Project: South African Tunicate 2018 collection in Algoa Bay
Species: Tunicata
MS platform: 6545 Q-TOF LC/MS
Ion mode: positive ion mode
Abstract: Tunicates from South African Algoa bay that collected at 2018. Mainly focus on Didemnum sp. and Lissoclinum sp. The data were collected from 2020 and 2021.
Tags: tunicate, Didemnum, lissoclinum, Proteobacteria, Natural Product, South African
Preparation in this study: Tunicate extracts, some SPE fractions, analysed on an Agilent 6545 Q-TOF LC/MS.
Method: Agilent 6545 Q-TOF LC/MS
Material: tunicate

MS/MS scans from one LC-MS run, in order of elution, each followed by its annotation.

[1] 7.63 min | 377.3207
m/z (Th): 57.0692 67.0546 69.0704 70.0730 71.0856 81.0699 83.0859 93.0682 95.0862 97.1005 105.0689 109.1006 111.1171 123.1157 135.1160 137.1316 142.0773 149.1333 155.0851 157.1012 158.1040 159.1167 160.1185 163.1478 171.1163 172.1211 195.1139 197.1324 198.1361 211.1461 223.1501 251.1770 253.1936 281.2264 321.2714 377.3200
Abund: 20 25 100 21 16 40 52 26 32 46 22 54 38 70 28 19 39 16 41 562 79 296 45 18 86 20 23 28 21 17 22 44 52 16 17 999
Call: Composition C28H41+; not identified further. Confidence 0.99.
Possible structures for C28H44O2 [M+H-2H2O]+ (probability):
- CC1=C(C=CC2=CCCC3(C)C2CCC3C(C)C=CC(C)C(C)C)CC(O)CC1O (6%)
- CC(C)C(C)C=CC(C)C1CCC2C3=C(CCC21C)C1(C)CCC(O)CC1(O)C=C3 (in silico) (5%)
- none of these (89%)
Peak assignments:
- 67.0546: C5H7+
- 69.0704: C5H9+
- 81.0699: C6H9+
- 83.0859: C6H11+
- 95.0862: C7H11+
- 97.1005: C7H13+
- 109.1006: C8H13+
- 111.1171: C8H15+
- 123.1157: C9H15+
- 135.1160: C10H15+
- 155.0851: C12H11+
- 157.1012: C12H13+
- 159.1167: C12H15+
- 171.1163: C13H15+
- 197.1324: C15H17+ (loss of C13H24)
- 253.1936: C19H25+ (loss of C9H16)
- 377.3200: C28H41+ (precursor)

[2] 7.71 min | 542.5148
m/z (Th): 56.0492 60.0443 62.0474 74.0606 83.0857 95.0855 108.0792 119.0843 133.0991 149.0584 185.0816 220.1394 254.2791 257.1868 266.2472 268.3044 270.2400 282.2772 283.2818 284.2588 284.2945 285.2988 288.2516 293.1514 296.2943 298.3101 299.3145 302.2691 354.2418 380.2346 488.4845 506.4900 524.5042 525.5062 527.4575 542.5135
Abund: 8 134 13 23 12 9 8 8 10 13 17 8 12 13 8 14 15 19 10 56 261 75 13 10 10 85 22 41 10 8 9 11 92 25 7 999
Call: Ion C33H68NO4+, likely [M+H]+ of C33H67NO4; structure open. Confidence 0.81.
Peak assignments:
- 60.0443: C2H6NO+
- 74.0606: C3H8NO+
- 83.0857: C6H11+
- 282.2772: C18H36NO+
- 284.2588: C17H34NO2+
- 284.2945: C18H38NO+
- 288.2516: C16H34NO3+
- 298.3101: C19H40NO+
- 302.2691: C17H36NO3+
- 506.4900: C33H64NO2+ (loss of 2 H2O)
- 524.5042: C33H66NO3+ (loss of H2O)
- 542.5135: C33H68NO4+ (precursor)

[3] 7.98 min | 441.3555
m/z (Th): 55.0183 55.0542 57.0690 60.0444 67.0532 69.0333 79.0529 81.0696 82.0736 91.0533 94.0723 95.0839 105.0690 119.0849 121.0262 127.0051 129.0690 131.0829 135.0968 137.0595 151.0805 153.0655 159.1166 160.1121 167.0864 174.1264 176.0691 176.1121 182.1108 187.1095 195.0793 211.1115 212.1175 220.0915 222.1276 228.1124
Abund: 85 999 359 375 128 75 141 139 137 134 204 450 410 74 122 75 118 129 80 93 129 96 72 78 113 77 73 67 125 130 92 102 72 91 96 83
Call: Ion C24H50NaO5+, likely [M+Na]+ of C24H50O5; structure open. Likely class: Organooxygen compounds. Another ion of the same compound would help confirm this. Confidence 0.91.
Peak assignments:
- 55.0183: C3H3O+
- 55.0542: C4H7+
- 57.0690: C4H9+
- 67.0532: C5H7+
- 69.0333: C4H5O+
- 81.0696: C6H9+
- 91.0533: C7H7+
- 105.0690: C8H9+
- 119.0849: C9H11+
- 159.1166: C12H15+

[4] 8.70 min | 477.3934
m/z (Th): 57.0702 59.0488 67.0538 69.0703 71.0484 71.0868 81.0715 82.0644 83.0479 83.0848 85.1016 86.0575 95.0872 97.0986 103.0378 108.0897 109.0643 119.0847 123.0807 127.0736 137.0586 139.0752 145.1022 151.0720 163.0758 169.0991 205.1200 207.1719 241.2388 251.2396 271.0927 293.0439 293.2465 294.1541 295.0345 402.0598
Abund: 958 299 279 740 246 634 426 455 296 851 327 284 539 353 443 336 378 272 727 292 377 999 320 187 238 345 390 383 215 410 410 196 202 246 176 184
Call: Composition C30H53O4+; not identified further. Confidence 0.91.
Peak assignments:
- 57.0702: C4H9+
- 59.0488: C3H7O+
- 67.0538: C5H7+
- 69.0703: C5H9+
- 71.0484: C4H7O+
- 83.0479: C5H7O+
- 83.0848: C6H11+
- 85.1016: C6H13+
- 103.0378: C4H7O3+
- 109.0643: C7H9O+
- 119.0847: C9H11+
- 123.0807: C8H11O+
- 137.0586: C8H9O2+
- 139.0752: C8H11O2+
- 163.0758: C10H11O2+
- 293.2465: C19H33O2+ (loss of C11H20O2)

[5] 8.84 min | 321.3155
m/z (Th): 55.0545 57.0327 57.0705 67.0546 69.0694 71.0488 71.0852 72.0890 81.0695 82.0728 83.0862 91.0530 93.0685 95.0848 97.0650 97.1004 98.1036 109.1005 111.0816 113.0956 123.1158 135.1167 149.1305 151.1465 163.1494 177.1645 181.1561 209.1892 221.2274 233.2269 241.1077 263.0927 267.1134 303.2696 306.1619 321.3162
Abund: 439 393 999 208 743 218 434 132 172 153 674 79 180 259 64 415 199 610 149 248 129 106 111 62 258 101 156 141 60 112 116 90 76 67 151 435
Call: Composition C22H41O+; not identified further. Confidence 0.98.
Peak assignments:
- 55.0545: C4H7+
- 57.0327: C3H5O+
- 57.0705: C4H9+
- 67.0546: C5H7+
- 69.0694: C5H9+
- 71.0488: C4H7O+
- 71.0852: C5H11+
- 81.0695: C6H9+
- 83.0862: C6H11+
- 91.0530: C7H7+
- 95.0848: C7H11+
- 97.0650: C6H9O+
- 97.1004: C7H13+
- 109.1005: C8H13+
- 113.0956: C7H13O+
- 123.1158: C9H15+ (loss of C13H26O)
- 135.1167: C10H15+ (loss of C12H26O)
- 209.1892: C14H25O+ (loss of C8H16)
- 233.2269: C17H29+ (loss of C5H12O)
- 321.3162: C22H41O+ (precursor)

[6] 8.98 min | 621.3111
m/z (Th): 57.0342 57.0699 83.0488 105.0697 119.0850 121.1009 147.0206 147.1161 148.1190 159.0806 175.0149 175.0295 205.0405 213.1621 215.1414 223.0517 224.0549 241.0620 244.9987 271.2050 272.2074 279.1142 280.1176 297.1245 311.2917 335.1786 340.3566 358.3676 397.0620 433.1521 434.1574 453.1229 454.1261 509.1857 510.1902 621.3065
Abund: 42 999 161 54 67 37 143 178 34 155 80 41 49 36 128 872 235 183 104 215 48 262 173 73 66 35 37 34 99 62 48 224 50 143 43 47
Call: Ion C33H51O7P2+, likely [M+H]+ of C33H50O7P2; structure open. Likely class: Benzene and substituted derivatives. Confidence 0.92.
Possible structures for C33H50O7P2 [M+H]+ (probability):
- CC(C)(C)c1ccc(OP2OCC3(CO2)COP(=O)(Oc2ccc(C(C)(C)C)cc2C(C)(C)C)OC3)c(C(C)(C)C)c1 (30%)
- none of these (70%)
Peak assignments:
- 57.0342: C3H5O+
- 57.0699: C4H9+
- 83.0488: C5H7O+
- 105.0697: C8H9+
- 119.0850: C9H11+
- 147.0206: C5H8O3P+
- 147.1161: C11H15+
- 159.0806: C11H11O+
- 175.0149: C6H8O4P+
- 215.1414: C15H19O+
- 223.0517: C11H12O3P+
- 241.0620: C11H14O4P+
- 271.2050: C19H27O+
- 279.1142: C15H20O3P+
- 297.1245: C15H22O4P+
- 433.1521: C19H31O7P2+ (loss of C14H20)
- 453.1229: C21H27O7P2+ (loss of C12H24)
- 509.1857: C25H35O7P2+ (loss of C8H16)
- 621.3065: C33H51O7P2+ (precursor)

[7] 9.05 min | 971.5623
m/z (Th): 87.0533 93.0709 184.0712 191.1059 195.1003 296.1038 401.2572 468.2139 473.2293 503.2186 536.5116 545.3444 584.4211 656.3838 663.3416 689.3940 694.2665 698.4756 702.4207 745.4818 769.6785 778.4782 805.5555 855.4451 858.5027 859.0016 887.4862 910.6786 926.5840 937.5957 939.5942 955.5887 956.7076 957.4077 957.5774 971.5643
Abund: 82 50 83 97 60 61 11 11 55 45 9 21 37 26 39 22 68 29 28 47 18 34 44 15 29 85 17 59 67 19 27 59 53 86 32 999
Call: Unassigned.

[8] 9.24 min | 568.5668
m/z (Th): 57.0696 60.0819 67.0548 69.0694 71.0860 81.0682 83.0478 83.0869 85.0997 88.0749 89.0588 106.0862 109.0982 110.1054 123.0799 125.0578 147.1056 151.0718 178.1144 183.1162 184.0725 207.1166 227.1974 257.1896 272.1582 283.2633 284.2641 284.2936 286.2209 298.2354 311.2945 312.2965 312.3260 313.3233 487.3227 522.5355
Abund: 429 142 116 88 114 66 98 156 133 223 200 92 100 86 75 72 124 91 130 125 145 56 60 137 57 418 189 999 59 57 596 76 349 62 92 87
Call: Composition C36H74NO3+; not identified further. Confidence 0.93.
Peak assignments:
- 57.0696: C4H9+
- 67.0548: C5H7+
- 69.0694: C5H9+
- 71.0860: C5H11+
- 88.0749: C4H10NO+
- 106.0862: C4H12NO2+
- 123.0799: C8H11O+
- 283.2633: C18H35O2+
- 284.2936: C18H38NO+
- 311.2945: C20H39O2+
- 312.3260: C20H42NO+

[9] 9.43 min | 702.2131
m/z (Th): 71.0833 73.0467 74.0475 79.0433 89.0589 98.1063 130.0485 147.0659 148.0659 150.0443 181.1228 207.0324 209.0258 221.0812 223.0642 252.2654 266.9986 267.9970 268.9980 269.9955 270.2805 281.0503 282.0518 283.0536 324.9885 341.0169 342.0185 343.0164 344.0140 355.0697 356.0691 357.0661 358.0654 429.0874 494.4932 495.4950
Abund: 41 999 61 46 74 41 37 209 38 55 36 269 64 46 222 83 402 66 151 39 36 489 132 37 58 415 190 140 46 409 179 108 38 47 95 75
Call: No annotation.

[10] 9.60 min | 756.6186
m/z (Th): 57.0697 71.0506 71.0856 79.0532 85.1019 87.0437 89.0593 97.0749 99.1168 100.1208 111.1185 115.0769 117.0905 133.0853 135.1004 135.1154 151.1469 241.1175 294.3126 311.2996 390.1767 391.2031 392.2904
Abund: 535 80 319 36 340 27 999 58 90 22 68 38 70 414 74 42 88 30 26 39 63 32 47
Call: Ion C40H86NO11+, likely [M+NH4]+ of C40H82O11; structure open. Confidence 0.95.
Possible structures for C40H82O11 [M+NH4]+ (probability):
- CCCCCCCCCCCCCCCCCCCCOCCOCCOCCOCCOCCOCCOCCOCCOCCOCCO (in silico) (15%)
- CC(C)CCCC(C)CCCC(C)CCCC(C)CCOCCOCCOCCOCCOCCOCCOCCOCCOCCOCCO (12%)
- CCCCCCCCCCCCCCCCCCOCCOCCOCCOCCOCCOCCOCCOCCOCCOCCOCC (5%)
- CCCCCCCCCCOCCOCCOCCOCCOCCOCCOCCOCCOCCOCCOCCCCCCCCCC (3%)
- none of these (65%)
Peak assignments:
- 57.0697: C4H9+
- 71.0856: C5H11+
- 85.1019: C6H13+
- 99.1168: C7H15+
- 117.0905: C6H13O2+
- 135.1004: C6H15O3+
- 151.1469: C11H19+

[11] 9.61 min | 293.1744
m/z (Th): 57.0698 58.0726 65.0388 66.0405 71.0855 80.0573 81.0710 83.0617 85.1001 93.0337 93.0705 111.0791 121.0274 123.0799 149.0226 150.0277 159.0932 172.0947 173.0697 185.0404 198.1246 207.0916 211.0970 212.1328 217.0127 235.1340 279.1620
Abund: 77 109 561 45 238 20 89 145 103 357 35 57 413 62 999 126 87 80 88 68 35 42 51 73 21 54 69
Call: Ion C17H25O4+, likely [M+H]+ of C17H24O4; structure open. Likely class: Benzene and substituted derivatives. Confidence 0.94.
Possible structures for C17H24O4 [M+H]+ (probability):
- monoisononyl phthalate, CC(C)CCCCCCOC(=O)c1ccccc1C(=O)O (12%)
- 2-nonoxycarbonylbenzoic acid, CCCCCCCCCOC(=O)c1ccccc1C(=O)O (8%)
- none of these (80%)
Peak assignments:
- 57.0698: C4H9+
- 65.0388: C5H5+
- 71.0855: C5H11+
- 85.1001: C6H13+
- 93.0337: C6H5O+
- 121.0274: C7H5O2+ (loss of C10H20O2)
- 123.0799: C8H11O+ (loss of C9H14O3)
- 149.0226: C8H5O3+ (loss of C9H20O)
- 211.0970: C11H15O4+ (loss of C6H10)

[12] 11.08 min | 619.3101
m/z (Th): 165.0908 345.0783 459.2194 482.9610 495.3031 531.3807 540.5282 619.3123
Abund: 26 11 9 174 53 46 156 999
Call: Unknown.

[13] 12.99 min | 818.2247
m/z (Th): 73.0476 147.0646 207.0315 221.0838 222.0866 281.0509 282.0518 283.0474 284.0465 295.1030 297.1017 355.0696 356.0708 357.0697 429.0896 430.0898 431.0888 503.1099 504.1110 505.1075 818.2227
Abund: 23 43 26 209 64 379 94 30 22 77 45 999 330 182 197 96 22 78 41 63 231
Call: No annotation.

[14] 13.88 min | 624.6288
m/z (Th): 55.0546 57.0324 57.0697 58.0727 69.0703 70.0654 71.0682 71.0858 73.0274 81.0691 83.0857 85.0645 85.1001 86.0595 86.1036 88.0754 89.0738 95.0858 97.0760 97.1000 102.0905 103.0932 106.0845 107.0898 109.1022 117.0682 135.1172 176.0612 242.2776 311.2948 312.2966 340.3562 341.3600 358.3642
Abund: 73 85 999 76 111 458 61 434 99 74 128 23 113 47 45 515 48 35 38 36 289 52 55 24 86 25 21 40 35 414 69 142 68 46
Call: Composition C40H82NO3+; not identified further. Confidence 0.99.
Possible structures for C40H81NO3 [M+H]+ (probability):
- 2-[2-hydroxyethyl(octadecyl)amino]ethyl octadecanoate, CCCCCCCCCCCCCCCCCCN(CCO)CCOC(=O)CCCCCCCCCCCCCCCCC (48%)
- none of these (52%)
Peak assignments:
- 55.0546: C4H7+
- 57.0324: C3H5O+
- 57.0697: C4H9+
- 69.0703: C5H9+
- 70.0654: C4H8N+
- 71.0858: C5H11+
- 73.0274: C3H5O2+
- 81.0691: C6H9+
- 83.0857: C6H11+
- 85.1001: C6H13+
- 86.0595: C4H8NO+
- 88.0754: C4H10NO+
- 102.0905: C5H12NO+
- 311.2948: C20H39O2+
- 340.3562: C22H46NO+

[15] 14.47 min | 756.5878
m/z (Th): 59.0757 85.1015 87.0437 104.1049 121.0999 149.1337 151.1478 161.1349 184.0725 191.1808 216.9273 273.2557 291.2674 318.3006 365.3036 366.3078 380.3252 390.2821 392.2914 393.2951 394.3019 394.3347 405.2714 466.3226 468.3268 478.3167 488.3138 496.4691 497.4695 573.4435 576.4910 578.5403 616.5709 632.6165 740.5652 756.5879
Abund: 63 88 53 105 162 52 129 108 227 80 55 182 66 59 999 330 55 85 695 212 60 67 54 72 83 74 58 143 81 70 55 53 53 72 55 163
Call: Composition C43H83NO7P+; not identified further. Confidence 0.98.
Peak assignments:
- 85.1015: C6H13+
- 87.0437: C4H7O2+
- 121.0999: C9H13+
- 151.1478: C11H19+
- 184.0725: C5H15NO4P+
- 273.2557: C20H33+
- 291.2674: C20H35O+
- 318.3006: C18H40NO3+
- 365.3036: C23H41O3+
- 392.2914: C20H43NO4P+
- 488.3138: C25H47NO6P+
- 496.4691: C31H62NO3+
- 497.4695: C35H61O+
- 756.5879: C43H83NO7P+ (precursor)
